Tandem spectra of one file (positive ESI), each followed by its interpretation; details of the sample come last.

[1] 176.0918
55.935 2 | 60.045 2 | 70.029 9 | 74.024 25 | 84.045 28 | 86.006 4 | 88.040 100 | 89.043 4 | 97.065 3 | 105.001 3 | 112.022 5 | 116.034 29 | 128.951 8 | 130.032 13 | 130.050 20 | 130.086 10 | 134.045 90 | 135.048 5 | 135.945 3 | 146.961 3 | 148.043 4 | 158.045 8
Ion C7H14NO4+, likely [M+H]+ of C7H13NO4; structure open. Confidence 0.95. Retention time: 0.4 min.
Assigned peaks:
  70.029 C3H4NO+ loss of C4H10O3
  74.024 C2H4NO2+ loss of C5H10O2
  84.045 C4H6NO+ loss of C3H8O3
  88.040 C3H6NO2+ loss of C4H8O2
  116.034 C4H6NO3+ loss of C3H8O
  130.050 C5H8NO3+ loss of C2H6O
  130.086 C6H12NO2+ loss of CH2O2
  134.045 C4H8NO4+ loss of C3H6
Candidates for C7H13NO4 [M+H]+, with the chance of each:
  2-(propan-2-ylamino)butanedioic acid, CC(C)NC(CC(=O)O)C(=O)O (0.17)
  something else (0.83)

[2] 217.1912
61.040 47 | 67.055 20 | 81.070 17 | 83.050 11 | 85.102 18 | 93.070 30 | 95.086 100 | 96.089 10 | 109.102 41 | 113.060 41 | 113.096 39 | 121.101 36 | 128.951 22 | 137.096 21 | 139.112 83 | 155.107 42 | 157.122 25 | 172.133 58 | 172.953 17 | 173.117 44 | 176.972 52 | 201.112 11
Composition C11H25N2O2+; not identified further. This ion alone may not settle the call. Confidence 0.92. Retention time: 2.8 min.
Assigned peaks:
  67.055 C5H7+ loss of C6H18N2O2
  81.070 C6H9+ loss of C5H16N2O2
  83.050 C5H7O+ loss of C6H18N2O
  85.102 C6H13+ loss of C5H12N2O2
  93.070 C7H9+ loss of C4H16N2O2
  95.086 C7H11+ loss of C4H14N2O2
  109.102 C8H13+ loss of C3H12N2O2
  113.060 C6H9O2+ loss of C5H16N2
  113.096 C7H13O+ loss of C4H12N2O
  121.101 C9H13+ loss of C2H12N2O2
  139.112 C9H15O+ loss of C2H10N2O
  157.122 C9H17O2+ loss of C2H8N2
  172.133 C9H18NO2+ loss of C2H7N

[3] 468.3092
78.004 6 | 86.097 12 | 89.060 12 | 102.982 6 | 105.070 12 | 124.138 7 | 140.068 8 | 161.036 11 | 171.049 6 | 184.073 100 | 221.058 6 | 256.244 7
Composition C22H47NO7P+; not identified further. Confidence 0.99. Retention time: 4.7 min.
Assigned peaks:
  86.097 C5H12N+
  89.060 C4H9O2+
  105.070 C8H9+
  161.036 C6H10O3P+
  184.073 C5H15NO4P+
  221.058 C8H14O5P+

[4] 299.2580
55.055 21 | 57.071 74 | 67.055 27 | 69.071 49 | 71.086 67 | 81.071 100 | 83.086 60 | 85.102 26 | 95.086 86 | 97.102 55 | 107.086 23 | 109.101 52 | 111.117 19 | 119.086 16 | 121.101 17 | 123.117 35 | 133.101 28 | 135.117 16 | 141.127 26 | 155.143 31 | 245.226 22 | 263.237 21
Composition C18H35O3+; not identified further. Possibly formed in the source. Confidence 1.00. Retention time: 5.1 min.
Assigned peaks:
  55.055 C4H7+
  57.071 C4H9+
  67.055 C5H7+
  69.071 C5H9+
  71.086 C5H11+
  81.071 C6H9+
  83.086 C6H11+
  85.102 C6H13+
  95.086 C7H11+
  97.102 C7H13+
  107.086 C8H11+ loss of C10H24O3
  109.101 C8H13+ loss of C10H22O3
  111.117 C8H15+ loss of C10H20O3
  119.086 C9H11+ loss of C9H24O3
  121.101 C9H13+ loss of C9H22O3
  123.117 C9H15+ loss of C9H20O3
  133.101 C10H13+ loss of C8H22O3
  135.117 C10H15+ loss of C8H20O3
  141.127 C9H17O+ loss of C9H18O2
  155.143 C10H19O+ loss of C8H16O2
  245.226 C18H29+ loss of 3 H2O
  263.237 C18H31O+ loss of 2 H2O

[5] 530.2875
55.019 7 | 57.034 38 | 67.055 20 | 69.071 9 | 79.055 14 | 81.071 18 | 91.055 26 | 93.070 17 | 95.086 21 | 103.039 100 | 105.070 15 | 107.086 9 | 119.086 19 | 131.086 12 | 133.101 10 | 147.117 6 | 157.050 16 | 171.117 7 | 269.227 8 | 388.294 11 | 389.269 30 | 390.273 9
Composition C26H45NO8P+; not identified further. Likely class: Glycerophospholipids. Confidence 0.92. Retention time: 5.3 min.
Assigned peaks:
  55.019 C3H3O+
  57.034 C3H5O+
  67.055 C5H7+
  69.071 C5H9+
  79.055 C6H7+
  81.071 C6H9+
  91.055 C7H7+
  93.070 C7H9+
  95.086 C7H11+
  103.039 C4H7O3+
  105.070 C8H9+
  107.086 C8H11+
  119.086 C9H11+
  131.086 C10H11+
  133.101 C10H13+
  147.117 C11H15+
  157.050 C7H9O4+
  171.117 C13H15+
  269.227 C20H29+
  389.269 C24H37O4+ loss of C2H8NO4P

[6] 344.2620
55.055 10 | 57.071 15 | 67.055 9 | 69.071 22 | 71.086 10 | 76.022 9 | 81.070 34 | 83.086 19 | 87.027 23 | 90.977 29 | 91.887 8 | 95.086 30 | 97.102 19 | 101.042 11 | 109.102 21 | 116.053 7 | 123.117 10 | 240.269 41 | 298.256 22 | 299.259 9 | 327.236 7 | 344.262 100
Ion C19H38NO2S+, likely [M+H]+ of C19H37NO2S; structure open. Confidence 0.93. Retention time: 6.1 min.
Assigned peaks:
  55.055 C4H7+
  57.071 C4H9+
  67.055 C5H7+
  69.071 C5H9+
  71.086 C5H11+
  76.022 C2H6NS+
  81.070 C6H9+
  83.086 C6H11+
  87.027 C4H7S+
  95.086 C7H11+
  97.102 C7H13+
  101.042 C5H9S+
  109.102 C8H13+
  116.053 C5H10NS+
  123.117 C9H15+
  240.269 C16H34N+ loss of C3H4O2S
  327.236 C19H35O2S+ loss of NH3
  344.262 precursor
Candidates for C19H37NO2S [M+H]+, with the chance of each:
  CCCCCCCCCCCCCCCC1NC(C(=O)O)CS1 (in silico) (0.21)
  something else (0.79)

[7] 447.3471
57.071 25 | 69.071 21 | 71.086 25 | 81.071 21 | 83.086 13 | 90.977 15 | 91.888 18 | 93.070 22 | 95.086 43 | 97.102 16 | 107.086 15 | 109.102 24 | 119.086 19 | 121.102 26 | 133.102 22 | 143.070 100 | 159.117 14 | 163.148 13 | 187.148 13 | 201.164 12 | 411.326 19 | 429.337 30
Composition C28H47O4+; not identified further. Confidence 0.97. Retention time: 6.5 min.
Assigned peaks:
  57.071 C4H9+
  69.071 C5H9+
  71.086 C5H11+
  81.071 C6H9+
  83.086 C6H11+
  93.070 C7H9+
  95.086 C7H11+
  97.102 C7H13+
  107.086 C8H11+
  109.102 C8H13+
  119.086 C9H11+
  121.102 C9H13+
  133.102 C10H13+
  143.070 C7H11O3+
  159.117 C12H15+
  163.148 C12H19+
  187.148 C14H19+
  201.164 C15H21+
  429.337 C28H45O3+ loss of H2O

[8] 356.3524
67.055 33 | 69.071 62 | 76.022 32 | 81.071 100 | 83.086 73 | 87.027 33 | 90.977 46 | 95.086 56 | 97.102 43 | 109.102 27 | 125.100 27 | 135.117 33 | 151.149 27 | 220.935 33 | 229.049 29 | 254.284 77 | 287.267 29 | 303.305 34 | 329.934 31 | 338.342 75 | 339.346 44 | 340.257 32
Composition C22H46NO2+; not identified further. Confidence 1.00. Retention time: 6.5 min.
Assigned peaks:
  67.055 C5H7+
  69.071 C5H9+
  81.071 C6H9+
  83.086 C6H11+
  95.086 C7H11+
  97.102 C7H13+
  109.102 C8H13+
  135.117 C10H15+
  151.149 C11H19+
  254.284 C17H36N+ loss of C5H10O2
  303.305 C22H39+ loss of 2 H2O + NH3
  338.342 C22H44NO+ loss of H2O

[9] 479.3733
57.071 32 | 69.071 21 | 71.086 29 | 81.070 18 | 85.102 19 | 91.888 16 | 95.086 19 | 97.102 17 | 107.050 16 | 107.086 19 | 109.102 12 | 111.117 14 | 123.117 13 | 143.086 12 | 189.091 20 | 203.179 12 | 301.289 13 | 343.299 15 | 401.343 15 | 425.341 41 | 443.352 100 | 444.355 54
Ion C29H51O5+, likely [M+H]+ of C29H50O5; structure open. Confidence 0.94. Retention time: 6.7 min.
Assigned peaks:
  57.071 C4H9+
  69.071 C5H9+
  71.086 C5H11+
  81.070 C6H9+
  85.102 C6H13+
  95.086 C7H11+
  97.102 C7H13+
  107.050 C7H7O+
  107.086 C8H11+
  109.102 C8H13+
  111.117 C8H15+
  123.117 C9H15+
  143.086 C11H11+
  189.091 C12H13O2+
  203.179 C15H23+
  301.289 C22H37+ loss of C7H14O5
  401.343 C27H45O2+ loss of C2H6O3
  443.352 C29H47O3+ loss of 2 H2O

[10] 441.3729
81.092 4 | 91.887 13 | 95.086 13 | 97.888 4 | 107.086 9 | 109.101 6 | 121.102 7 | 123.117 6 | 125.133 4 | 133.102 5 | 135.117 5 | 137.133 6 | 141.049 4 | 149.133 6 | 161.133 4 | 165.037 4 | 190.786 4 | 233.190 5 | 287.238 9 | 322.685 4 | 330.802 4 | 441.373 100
Composition C30H49O2+; not identified further. Confidence 0.91. Retention time: 7.4 min.
Assigned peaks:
  95.086 C7H11+
  107.086 C8H11+
  109.101 C8H13+
  121.102 C9H13+
  123.117 C9H15+
  125.133 C9H17+
  133.102 C10H13+
  135.117 C10H15+
  137.133 C10H17+
  149.133 C11H17+
  161.133 C12H17+
  233.190 C16H25O+
  287.238 C20H31O+ loss of C10H18O
  441.373 precursor
Candidates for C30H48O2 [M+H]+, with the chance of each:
  11-oxo-alpha-amyrin, CC1CCC2(C)CCC3(C)C(=CC(=O)C4C5(C)CCC(O)C(C)(C)C5CCC43C)C2C1C (0.13)
  Betulinaldehyde, C=C(C)C1CCC2(C=O)CCC3(C)C(CCC4C5(C)CCC(O)C(C)(C)C5CCC43C)C12 (0.03)
  something else (0.84)

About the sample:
Species: Homo sapiens
Acquired on: Q Exactive
Study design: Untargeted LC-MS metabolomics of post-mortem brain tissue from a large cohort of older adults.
Material: brain tissue
Project: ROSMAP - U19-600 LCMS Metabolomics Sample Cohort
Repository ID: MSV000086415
